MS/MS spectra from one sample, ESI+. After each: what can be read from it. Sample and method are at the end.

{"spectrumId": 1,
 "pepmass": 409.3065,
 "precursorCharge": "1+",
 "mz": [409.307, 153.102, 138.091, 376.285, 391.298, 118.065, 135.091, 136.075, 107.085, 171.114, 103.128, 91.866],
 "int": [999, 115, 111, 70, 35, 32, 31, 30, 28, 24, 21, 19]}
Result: Composition C23H41N2O4+; not identified further. Confidence 0.96. It comes off at 390 s.
Annotated peaks: 409.307 C23H41N2O4+ precursor; 171.114 C8H15N2O2+; 153.102 C8H13N2O+; 138.091 C8H12NO+; 136.075 C8H10NO+; 135.091 C8H11N2+; 118.065 C8H8N+; 107.085 C8H11+

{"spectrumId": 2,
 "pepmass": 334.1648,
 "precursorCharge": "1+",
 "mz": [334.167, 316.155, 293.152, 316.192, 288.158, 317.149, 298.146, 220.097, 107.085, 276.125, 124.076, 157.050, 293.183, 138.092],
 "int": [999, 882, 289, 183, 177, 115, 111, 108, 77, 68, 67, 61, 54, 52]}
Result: Composition C18H24NO5+; not identified further. Confidence 1.00. It comes off at 276 s.
Annotated peaks: 334.167 C18H24NO5+ precursor; 316.155 C18H22NO4+ loss of H2O; 220.097 C12H14NO3+; 157.050 C7H9O4+; 138.092 C8H12NO+; 124.076 C7H10NO+; 107.085 C8H11+

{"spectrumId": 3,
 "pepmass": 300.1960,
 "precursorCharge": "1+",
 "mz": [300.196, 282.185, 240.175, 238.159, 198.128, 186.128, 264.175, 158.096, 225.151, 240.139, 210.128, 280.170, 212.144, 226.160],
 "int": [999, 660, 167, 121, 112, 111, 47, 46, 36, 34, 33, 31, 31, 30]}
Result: Likely formula C19H25NO2 ([M+H]+, ion C19H26NO2+). Confidence 0.95. It comes off at 386 s.
Annotated peaks: 300.196 C19H26NO2+ precursor; 282.185 C19H24NO+ loss of H2O; 264.175 C19H22N+ loss of 2 H2O; 240.175 C17H22N+ loss of C2H4O2; 240.139 C16H18NO+ loss of C3H8O; 238.159 C17H20N+ loss of C2H6O2; 226.160 C16H20N+ loss of C3H6O2; 212.144 C15H18N+ loss of C4H8O2; 210.128 C15H16N+ loss of C4H10O2; 198.128 C14H16N+; 186.128 C13H16N+; 158.096 C11H12N+

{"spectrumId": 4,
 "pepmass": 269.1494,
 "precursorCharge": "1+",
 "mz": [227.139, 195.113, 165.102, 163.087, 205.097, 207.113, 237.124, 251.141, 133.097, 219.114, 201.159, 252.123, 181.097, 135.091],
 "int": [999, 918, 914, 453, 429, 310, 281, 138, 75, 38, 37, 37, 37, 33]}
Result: Likely formula C13H20N2O4 ([M+H]+, ion C13H21N2O4+). Confidence 0.92. It comes off at 287 s.
Annotated peaks: 237.124 C12H17N2O3+ loss of CH4O; 227.139 C11H19N2O3+ loss of C2H2O; 207.113 C11H15N2O2+ loss of C2H6O2; 205.097 C11H13N2O2+ loss of C2H8O2; 195.113 C10H15N2O2+ loss of C3H6O2; 165.102 C9H13N2O+; 163.087 C9H11N2O+; 133.097 C5H13N2O2+

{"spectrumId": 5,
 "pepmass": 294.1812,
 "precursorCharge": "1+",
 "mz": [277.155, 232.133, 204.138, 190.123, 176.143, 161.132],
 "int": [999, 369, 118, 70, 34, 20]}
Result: Composition C15H24N3O3+; not identified further. Confidence 0.99. It comes off at 263 s.
Annotated peaks: 277.155 C15H21N2O3+ loss of NH3; 232.133 C14H18NO2+ loss of CH6N2O; 204.138 C13H18NO+ loss of C2H6N2O2; 190.123 C12H16NO+

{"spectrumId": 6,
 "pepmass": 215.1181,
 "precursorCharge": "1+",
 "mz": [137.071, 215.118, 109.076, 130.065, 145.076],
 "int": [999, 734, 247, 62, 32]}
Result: Likely formula C13H14N2O ([M+H]+, ion C13H15N2O+). Confidence 0.88. It comes off at 362 s.
Structure candidates for C13H14N2O [M+H]+, most likely first: Butrepyrazinone, Cc1nc(Cc2ccccc2)c(=O)[nH]c1C, p=13%; something else, p=87%
Annotated peaks: 215.118 C13H15N2O+ precursor; 137.071 C7H9N2O+ loss of C6H6; 130.065 C9H8N+ loss of C4H7NO; 109.076 C6H9N2+

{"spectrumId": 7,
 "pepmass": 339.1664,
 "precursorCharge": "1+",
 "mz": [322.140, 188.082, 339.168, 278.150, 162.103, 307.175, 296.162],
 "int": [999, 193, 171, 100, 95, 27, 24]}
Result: Likely formula C15H22N4O5 ([M+H]+, ion C15H23N4O5+). Confidence 0.72. It comes off at 213 s.
Structure candidates for C15H22N4O5 [M+H]+, most likely first: Cc1cc2nc(NC(N)=O)n(CC(O)C(O)C(O)CO)c2cc1C (in silico), p=14%; something else, p=86%
Annotated peaks: 339.168 C15H23N4O5+ precursor; 322.140 C15H20N3O5+ loss of NH3; 278.150 C14H20N3O3+ loss of CH3NO2; 188.082 C10H10N3O+; 162.103 C9H12N3+

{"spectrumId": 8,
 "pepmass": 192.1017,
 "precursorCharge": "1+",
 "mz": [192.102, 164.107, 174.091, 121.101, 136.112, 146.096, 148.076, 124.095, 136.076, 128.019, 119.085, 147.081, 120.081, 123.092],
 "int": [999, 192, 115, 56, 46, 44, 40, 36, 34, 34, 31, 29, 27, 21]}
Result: Composition C11H14NO2+; not identified further. Confidence 0.99. It comes off at 305 s.
Annotated peaks: 192.102 C11H14NO2+ precursor; 174.091 C11H12NO+ loss of H2O; 164.107 C10H14NO+ loss of CO; 148.076 C9H10NO+ loss of C2H4O; 147.081 C10H11O+ loss of CH3NO; 146.096 C10H12N+ loss of CH2O2; 136.112 C9H14N+ loss of C2O2; 136.076 C8H10NO+ loss of C3H4O; 121.101 C9H13+ loss of C2HNO2; 120.081 C8H10N+ loss of C3H4O2; 119.085 C9H11+ loss of C2H3NO2

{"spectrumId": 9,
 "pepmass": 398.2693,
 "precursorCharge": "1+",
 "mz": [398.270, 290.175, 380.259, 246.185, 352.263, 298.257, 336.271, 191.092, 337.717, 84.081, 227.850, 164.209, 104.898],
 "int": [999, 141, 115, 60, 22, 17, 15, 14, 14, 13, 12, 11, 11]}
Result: Composition C25H36NO3+; not identified further. Confidence 1.00. It comes off at 351 s.
Annotated peaks: 398.270 C25H36NO3+ precursor; 380.259 C25H34NO2+ loss of H2O; 352.263 C24H34NO+ loss of CH2O2; 290.175 C17H24NO3+; 246.185 C16H24NO+; 84.081 C5H10N+

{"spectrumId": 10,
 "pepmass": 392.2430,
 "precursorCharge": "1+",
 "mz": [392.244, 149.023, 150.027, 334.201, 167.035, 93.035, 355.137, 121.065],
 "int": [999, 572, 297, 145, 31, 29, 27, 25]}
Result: Unknown. It comes off at 268 s.

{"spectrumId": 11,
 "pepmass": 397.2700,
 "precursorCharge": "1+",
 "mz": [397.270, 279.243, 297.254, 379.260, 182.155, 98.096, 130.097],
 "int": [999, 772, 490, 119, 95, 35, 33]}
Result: Ion formula probably C21H37N2O5+. Confidence 0.57. It comes off at 349 s.
Annotated peaks: 397.270 C21H37N2O5+ precursor; 379.260 C21H35N2O4+ loss of H2O; 297.254 C17H33N2O2+; 279.243 C17H31N2O+; 182.155 C11H20NO+; 98.096 C6H12N+

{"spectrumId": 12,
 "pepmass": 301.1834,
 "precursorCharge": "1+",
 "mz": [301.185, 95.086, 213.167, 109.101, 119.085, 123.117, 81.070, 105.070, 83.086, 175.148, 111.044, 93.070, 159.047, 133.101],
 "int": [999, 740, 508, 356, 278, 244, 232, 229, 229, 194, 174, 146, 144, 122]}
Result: Level 4: C16H29O3S+. It comes off at 292 s.
Annotated peaks: 301.185 C16H29O3S+ precursor; 213.167 C13H25S+ loss of C3H4O3; 175.148 C13H19+; 159.047 C7H11O2S+; 133.101 C10H13+; 123.117 C9H15+; 119.085 C9H11+; 111.044 C6H7O2+; 109.101 C8H13+; 105.070 C8H9+; 95.086 C7H11+; 93.070 C7H9+; 83.086 C6H11+; 81.070 C6H9+

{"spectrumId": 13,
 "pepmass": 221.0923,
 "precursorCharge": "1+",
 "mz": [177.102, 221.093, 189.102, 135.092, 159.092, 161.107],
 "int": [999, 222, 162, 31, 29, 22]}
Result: Likely formula C11H12N2O3 ([M+H]+, ion C11H13N2O3+). Confidence 0.73. It comes off at 239 s.
Annotated peaks: 221.093 C11H13N2O3+ precursor; 177.102 C10H13N2O+ loss of CO2

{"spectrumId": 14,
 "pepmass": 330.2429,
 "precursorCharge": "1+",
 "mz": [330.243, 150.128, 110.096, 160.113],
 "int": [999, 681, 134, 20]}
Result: Composition C21H32NO2+; not identified further. Confidence 0.99. It comes off at 366 s.
Annotated peaks: 330.243 C21H32NO2+ precursor; 150.128 C10H16N+; 110.096 C7H12N+

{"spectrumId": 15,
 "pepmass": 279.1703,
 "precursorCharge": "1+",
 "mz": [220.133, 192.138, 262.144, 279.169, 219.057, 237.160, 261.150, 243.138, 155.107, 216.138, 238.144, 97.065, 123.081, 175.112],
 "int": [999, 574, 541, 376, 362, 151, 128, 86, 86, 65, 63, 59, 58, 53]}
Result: Composition C15H23N2O3+; not identified further. Confidence 0.98. It comes off at 306 s.
Annotated peaks: 279.169 C15H23N2O3+ precursor; 262.144 C15H20NO3+ loss of NH3; 238.144 C13H20NO3+ loss of C2H3N; 237.160 C13H21N2O2+ loss of C2H2O; 220.133 C13H18NO2+ loss of C2H5NO; 216.138 C14H18NO+ loss of CH5NO2; 192.138 C12H18NO+ loss of C3H5NO2; 175.112 C12H15O+; 155.107 C9H15O2+; 123.081 C8H11O+; 97.065 C6H9O+

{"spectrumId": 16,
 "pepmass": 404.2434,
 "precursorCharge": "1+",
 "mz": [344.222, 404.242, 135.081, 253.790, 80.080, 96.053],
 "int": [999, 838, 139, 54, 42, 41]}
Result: Composition C23H34NO5+; not identified further. Confidence 0.92. It comes off at 344 s.
Annotated peaks: 404.242 C23H34NO5+ precursor; 344.222 C21H30NO3+ loss of C2H4O2; 135.081 C9H11O+

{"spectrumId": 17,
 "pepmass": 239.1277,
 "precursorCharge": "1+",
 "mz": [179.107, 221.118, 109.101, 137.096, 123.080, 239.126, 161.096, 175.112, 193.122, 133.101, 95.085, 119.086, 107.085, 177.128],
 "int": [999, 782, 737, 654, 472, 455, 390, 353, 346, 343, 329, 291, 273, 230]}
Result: Level 3: related to the [M+H-H2O]+ ion of artemisinin, CC1CCC2C(C)C(=O)OC3OC4(C)CCC1C32OO4, with -C2H2 (-26.0157 Da). Ion formula C13H19O4+. Treat the relationship as a lead only. It comes off at 312 s.
Annotated peaks: 239.126 C13H19O4+ precursor; 221.118 C13H17O3+ loss of H2O; 193.122 C12H17O2+ loss of CH2O2; 179.107 C11H15O2+ loss of C2H4O2; 177.128 C12H17O+ loss of CH2O3; 175.112 C12H15O+ loss of CH2O2 + H2O; 161.096 C11H13O+ loss of C2H6O3; 137.096 C9H13O+; 133.101 C10H13+; 123.080 C8H11O+; 119.086 C9H11+; 107.085 C8H11+; 95.085 C7H11+

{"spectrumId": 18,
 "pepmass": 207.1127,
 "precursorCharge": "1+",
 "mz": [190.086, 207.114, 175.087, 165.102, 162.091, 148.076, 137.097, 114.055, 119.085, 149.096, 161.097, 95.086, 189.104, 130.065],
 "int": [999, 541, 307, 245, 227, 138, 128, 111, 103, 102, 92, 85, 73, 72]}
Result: Composition C11H15N2O2+; not identified further. Confidence 1.00. It comes off at 266 s.
Annotated peaks: 207.114 C11H15N2O2+ precursor; 190.086 C11H12NO2+ loss of NH3; 175.087 C10H11N2O+ loss of CH4O; 165.102 C9H13N2O+ loss of C2H2O; 162.091 C10H12NO+ loss of CH3NO; 149.096 C10H13O+ loss of CH2N2O; 148.076 C9H10NO+ loss of C2H5NO; 137.097 C9H13O+ loss of C2H2N2O; 130.065 C9H8N+ loss of C2H7NO2; 119.085 C9H11+ loss of C2H4N2O2; 114.055 C5H8NO2+ loss of C6H7N; 95.086 C7H11+

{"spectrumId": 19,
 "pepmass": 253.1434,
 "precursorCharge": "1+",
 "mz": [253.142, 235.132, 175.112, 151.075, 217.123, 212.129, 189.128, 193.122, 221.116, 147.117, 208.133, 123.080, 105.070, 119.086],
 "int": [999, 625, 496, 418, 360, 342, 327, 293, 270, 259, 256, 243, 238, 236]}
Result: Not annotated. It comes off at 305 s.

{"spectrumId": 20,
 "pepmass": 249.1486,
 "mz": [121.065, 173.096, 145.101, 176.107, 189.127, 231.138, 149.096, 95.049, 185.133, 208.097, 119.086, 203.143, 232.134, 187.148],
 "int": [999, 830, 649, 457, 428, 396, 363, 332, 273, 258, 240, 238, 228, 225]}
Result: Not annotated. It comes off at 320 s.

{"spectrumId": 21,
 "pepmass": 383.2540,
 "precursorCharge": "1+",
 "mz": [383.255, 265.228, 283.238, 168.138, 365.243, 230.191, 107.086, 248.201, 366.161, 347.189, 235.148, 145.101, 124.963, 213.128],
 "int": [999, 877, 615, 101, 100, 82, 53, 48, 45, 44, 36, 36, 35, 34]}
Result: Likely formula C20H34N2O5 ([M+H]+, ion C20H35N2O5+). Confidence 0.85. It comes off at 320 s.
Annotated peaks: 383.255 C20H35N2O5+ precursor; 365.243 C20H33N2O4+ loss of H2O; 283.238 C16H31N2O2+; 265.228 C16H29N2O+; 248.201 C16H26NO+; 235.148 C18H19+; 230.191 C16H24N+; 168.138 C10H18NO+; 145.101 C11H13+; 107.086 C8H11+

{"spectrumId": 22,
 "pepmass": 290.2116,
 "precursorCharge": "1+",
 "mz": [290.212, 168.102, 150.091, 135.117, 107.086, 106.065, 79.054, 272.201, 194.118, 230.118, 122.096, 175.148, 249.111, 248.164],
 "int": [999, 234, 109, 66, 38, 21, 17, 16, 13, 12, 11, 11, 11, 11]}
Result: Composition C18H28NO2+; not identified further. Confidence 0.93. It comes off at 329 s.
Annotated peaks: 290.212 C18H28NO2+ precursor; 272.201 C18H26NO+ loss of H2O; 248.164 C15H22NO2+ loss of C3H6; 194.118 C11H16NO2+ loss of C7H12; 175.148 C13H19+; 168.102 C9H14NO2+; 150.091 C9H12NO+; 135.117 C10H15+; 122.096 C8H12N+; 107.086 C8H11+; 106.065 C7H8N+; 79.054 C6H7+

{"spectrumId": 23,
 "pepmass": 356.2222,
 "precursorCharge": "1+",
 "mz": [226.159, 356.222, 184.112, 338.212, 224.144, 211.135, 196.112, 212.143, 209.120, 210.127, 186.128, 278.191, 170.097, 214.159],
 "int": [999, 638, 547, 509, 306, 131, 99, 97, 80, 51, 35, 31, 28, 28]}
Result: Composition C22H30NO3+; not identified further. Confidence 1.00. It comes off at 410 s.
Annotated peaks: 356.222 C22H30NO3+ precursor; 338.212 C22H28NO2+ loss of H2O; 226.159 C16H20N+; 224.144 C16H18N+; 212.143 C15H18N+; 211.135 C15H17N+•; 210.127 C15H16N+; 196.112 C14H14N+; 184.112 C13H14N+

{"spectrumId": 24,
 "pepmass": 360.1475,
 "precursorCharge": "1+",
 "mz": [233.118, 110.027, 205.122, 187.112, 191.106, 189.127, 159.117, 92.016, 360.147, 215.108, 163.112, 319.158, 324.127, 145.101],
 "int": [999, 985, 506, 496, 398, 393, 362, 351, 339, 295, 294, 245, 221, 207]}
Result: Ion formula probably C16H26NO6S+. Confidence 0.79. It comes off at 304 s.
Annotated peaks: 360.147 C16H26NO6S+ precursor; 324.127 C16H22NO4S+ loss of 2 H2O; 233.118 C14H17O3+; 215.108 C14H15O2+; 205.122 C13H17O2+; 191.106 C12H15O2+; 189.127 C13H17O+; 187.112 C13H15O+; 163.112 C11H15O+; 159.117 C12H15+; 145.101 C11H13+; 110.027 C2H8NO2S+; 92.016 C2H6NOS+

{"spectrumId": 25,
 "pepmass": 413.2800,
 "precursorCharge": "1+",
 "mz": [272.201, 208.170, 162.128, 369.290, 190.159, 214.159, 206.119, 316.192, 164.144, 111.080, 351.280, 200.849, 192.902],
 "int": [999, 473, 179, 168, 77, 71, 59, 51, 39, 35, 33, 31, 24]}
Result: Likely formula C25H36N2O3 ([M+H]+, ion C25H37N2O3+). Confidence 0.78. It comes off at 213 s.
Annotated peaks: 369.290 C24H37N2O+ loss of CO2; 316.192 C19H26NO3+ loss of C6H11N; 272.201 C18H26NO+; 214.159 C15H20N+; 208.170 C13H22NO+; 190.159 C13H20N+; 162.128 C11H16N+

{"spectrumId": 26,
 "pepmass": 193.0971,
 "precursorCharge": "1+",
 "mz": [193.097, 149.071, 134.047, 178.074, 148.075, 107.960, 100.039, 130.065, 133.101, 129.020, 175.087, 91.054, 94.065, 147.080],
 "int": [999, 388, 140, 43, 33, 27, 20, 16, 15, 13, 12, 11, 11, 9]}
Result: Likely formula C10H12N2O2 ([M+H]+, ion C10H13N2O2+). Confidence 0.81. It comes off at 253 s.
Annotated peaks: 193.097 C10H13N2O2+ precursor; 178.074 C9H10N2O2+•; 149.071 C8H9N2O+ loss of C2H4O; 148.075 C9H10NO+ loss of CH3NO; 134.047 C7H6N2O+•; 130.065 C9H8N+ loss of CH5NO2; 100.039 C4H6NO2+ loss of C6H7N

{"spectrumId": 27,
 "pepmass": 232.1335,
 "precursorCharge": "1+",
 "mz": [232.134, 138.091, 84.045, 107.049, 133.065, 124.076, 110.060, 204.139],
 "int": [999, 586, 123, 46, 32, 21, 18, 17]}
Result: Likely formula C14H17NO2 ([M+H]+, ion C14H18NO2+). Confidence 0.73. It comes off at 348 s.
Annotated peaks: 232.134 C14H18NO2+ precursor; 138.091 C8H12NO+ loss of C6H6O; 133.065 C9H9O+ loss of C5H9NO; 107.049 C7H7O+; 84.045 C4H6NO+

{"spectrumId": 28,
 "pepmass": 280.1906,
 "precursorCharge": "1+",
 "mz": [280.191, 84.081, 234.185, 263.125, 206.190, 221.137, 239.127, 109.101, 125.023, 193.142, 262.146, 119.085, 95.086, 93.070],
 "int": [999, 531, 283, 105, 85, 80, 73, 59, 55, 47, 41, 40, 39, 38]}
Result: Composition C16H26NO3+; not identified further. Confidence 0.99. It comes off at 305 s.
Annotated peaks: 280.191 C16H26NO3+ precursor; 234.185 C15H24NO+ loss of CH2O2; 206.190 C14H24N+ loss of C2H2O3; 125.023 C6H5O3+; 119.085 C9H11+; 109.101 C8H13+; 95.086 C7H11+; 93.070 C7H9+; 84.081 C5H10N+

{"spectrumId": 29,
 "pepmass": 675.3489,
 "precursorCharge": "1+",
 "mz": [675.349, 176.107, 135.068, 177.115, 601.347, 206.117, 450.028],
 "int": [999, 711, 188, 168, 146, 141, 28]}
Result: Unknown. It comes off at 342 s.

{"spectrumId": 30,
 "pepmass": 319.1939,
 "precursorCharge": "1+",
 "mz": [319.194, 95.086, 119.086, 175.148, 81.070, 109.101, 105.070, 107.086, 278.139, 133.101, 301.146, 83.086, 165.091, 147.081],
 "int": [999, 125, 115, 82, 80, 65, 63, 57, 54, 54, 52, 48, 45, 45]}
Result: Best formula C16H30O4S as [M+H]+; not identified further. It comes off at 299 s.
Annotated peaks: 319.194 C16H31O4S+ precursor; 175.148 C13H19+; 165.091 C10H13O2+; 147.081 C10H11O+; 133.101 C10H13+; 119.086 C9H11+; 109.101 C8H13+; 107.086 C8H11+; 105.070 C8H9+; 95.086 C7H11+; 83.086 C6H11+; 81.070 C6H9+

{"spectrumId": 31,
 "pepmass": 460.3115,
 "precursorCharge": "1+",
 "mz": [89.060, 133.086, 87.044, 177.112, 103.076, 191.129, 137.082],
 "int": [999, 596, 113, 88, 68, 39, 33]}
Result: Likely formula C20H42O10 ([M+NH4]+, ion C20H46NO10+). Likely class: Organooxygen compounds. Confidence 0.98. It comes off at 282 s.
Structure candidates for C20H42O10 [M+NH4]+, most likely first: OCCOCCOCCOCCOCCCCOCCOCCOCCOCCO, p=48%; PEG-10EO, CCOCCOCCOCCOCCOCCOCCOCCOCCOCCO, p=8%; something else, p=44%
Annotated peaks: 177.112 C8H17O4+; 133.086 C6H13O3+; 103.076 C5H11O2+; 89.060 C4H9O2+; 87.044 C4H7O2+

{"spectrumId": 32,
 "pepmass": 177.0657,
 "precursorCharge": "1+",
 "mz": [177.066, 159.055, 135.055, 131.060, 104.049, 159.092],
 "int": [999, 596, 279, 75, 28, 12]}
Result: Likely formula C9H8N2O2 ([M+H]+, ion C9H9N2O2+). Confidence 0.92. It comes off at 191 s.
Annotated peaks: 177.066 C9H9N2O2+ precursor; 159.055 C9H7N2O+ loss of H2O; 135.055 C7H7N2O+ loss of C2H2O; 131.060 C8H7N2+ loss of CH2O2; 104.049 C7H6N+ loss of C2H3NO2

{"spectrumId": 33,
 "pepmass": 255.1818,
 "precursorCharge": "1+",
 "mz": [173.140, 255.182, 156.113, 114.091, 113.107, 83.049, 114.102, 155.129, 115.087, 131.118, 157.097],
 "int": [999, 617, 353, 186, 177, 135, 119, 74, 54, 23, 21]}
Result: Likely formula C12H22N4O2 ([M+H]+, ion C12H23N4O2+). Confidence 0.93. It comes off at 220 s.
Annotated peaks: 255.182 C12H23N4O2+ precursor; 173.140 C7H17N4O+ loss of C5H6O; 156.113 C7H14N3O+ loss of C5H9NO; 155.129 C7H15N4+; 115.087 C5H11N2O+; 114.102 C5H12N3+; 114.091 C6H12NO+; 113.107 C6H13N2+; 83.049 C5H7O+

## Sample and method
Source given for the study: environmental samples
Mass spectrometer: Q Exactive
Run details: method: C18 reverse phase, Q Exactive, positive ESI; material: dissolved organic matter from seawater (PPL extract); extract: solid phase extraction (PPL), methanol; setting: oxycline
Title: Lab ETNP 2017 and 2018
Repository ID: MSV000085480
